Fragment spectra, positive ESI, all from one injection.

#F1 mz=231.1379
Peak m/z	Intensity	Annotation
57.0706	3.2	C4H9+
81.0705	18.7	C6H9+
95.0862	3.3	C7H11+
107.0495	4.5	C7H7O+
109.0648	23.9	C7H9O+
109.1015	24.1	C8H13+
127.1124	2.7	C8H15O+
133.0645	4.3	C9H9O+ (C6H10O lost)
135.0801	4.3	C9H11O+ (C6H8O lost)
145.1225	3.8
147.0801	4.0	C10H11O+ (C5H8O lost)
149.0599	4.7	C9H9O2+ (C6H10 lost)
161.0959	14.0	C11H13O+ (C4H6O lost)
174.1274	3.6
175.1116	2.5	C12H15O+ (C3H4O lost)
189.1270	4.0
203.1064	5.3	C13H15O2+ (C2H4 lost)
203.1424	2.8
213.1276	4.7	C15H17O+ (H2O lost)
231.1376	100.0	C15H19O2+ precursor
-> Composition C15H19O2+; not identified further. Estimated probability 0.99. RT 136 s.

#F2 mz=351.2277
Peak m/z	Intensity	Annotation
58.0659	49.8	C3H8N+
59.0498	4.9	C3H7O+
69.0707	9.3	C5H9+
86.0968	4.5	C5H12N+
88.0398	78.2	C3H6NO2+
92.0234	7.2
102.0553	4.2	C4H8NO2+
105.0704	4.6	C8H9+
144.1018	100.0	C7H14NO2+
163.1118	4.2	C11H15O+
171.1196	5.4
180.1381	82.8	C11H18NO+
181.1409	4.1
229.1542	21.2
324.1502	25.7
351.2253	21.5	C19H31N2O4+ precursor
-> Ion C19H31N2O4+, likely [M+H]+ of C19H30N2O4; structure open. Likely class: Carboxylic acids and derivatives. Estimated probability 0.96. RT 140 s.
Candidates for C19H30N2O4 [M+H]+, with the chance of each: COC(=O)NC(CC(C)C)C(=O)NC(C)COc1c(C)cccc1C (in silico), p=0.14; none of these, p=0.86

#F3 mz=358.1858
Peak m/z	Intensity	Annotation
60.0816	9.2
85.0290	53.7	C4H5O2+
99.0445	9.4	C5H7O2+
119.0492	8.6	C8H7O+
195.1015	100.0	C11H15O3+
196.1053	4.8
237.1118	23.3
255.1227	8.1	C13H19O5+
299.2198	4.1
-> Composition C17H28NO7+; not identified further. Estimated probability 0.97. RT 143 s.

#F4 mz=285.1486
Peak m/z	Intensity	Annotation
81.0704	4.9	C6H9+
95.0860	6.2	C7H11+
107.0494	62.3	C7H7O+
109.1014	5.9	C8H13+
116.9682	8.4
121.0284	12.9	C7H5O2+
135.0441	54.2	C8H7O2+
135.0805	46.7	C9H11O+
149.0597	22.4	C9H9O2+
163.0751	100.0	C10H11O2+
164.0786	5.4
285.1484	57.0	C18H21O3+ precursor
-> Ion C18H21O3+, likely [M+H]+ of C18H20O3; structure open. Estimated probability 0.99. RT 148 s.
Candidates for C18H20O3 [M+H]+, with the chance of each: 1,2-bis(4-ethoxyphenyl)ethanone, CCOc1ccc(CC(=O)c2ccc(OCC)cc2)cc1, p=0.16; 2,2-bis(4-ethoxyphenyl)acetaldehyde, CCOc1ccc(C(C=O)c2ccc(OCC)cc2)cc1, p=0.09; none of these, p=0.75

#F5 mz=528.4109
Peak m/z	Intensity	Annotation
55.0550	4.6	C4H7+
57.0707	19.4	C4H9+
59.0500	100.0	C3H7O+
87.0811	8.4	C5H11O+
89.0602	10.0	C4H9O2+
101.0602	4.2	C5H9O2+
101.0965	14.7	C6H13O+
103.0758	28.6	C5H11O2+
115.1120	14.7	C7H15O+
145.1223	5.8	C8H17O2+
159.1379	38.2	C9H19O2+
173.1536	8.9	C10H21O2+
217.1794	11.5
409.1747	16.3
473.1466	41.9
511.3845	18.7	C26H55O9+ (NH3 lost)
528.4114	20.4	C26H58NO9+ precursor
-> Ion C26H58NO9+, likely [M+NH4]+ of C26H54O9; structure open. Likely class: Organooxygen compounds. Estimated probability 0.91. RT 150 s.

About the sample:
Organism or sample type: Homo sapiens
MS platform: Q-Exactive MS
Study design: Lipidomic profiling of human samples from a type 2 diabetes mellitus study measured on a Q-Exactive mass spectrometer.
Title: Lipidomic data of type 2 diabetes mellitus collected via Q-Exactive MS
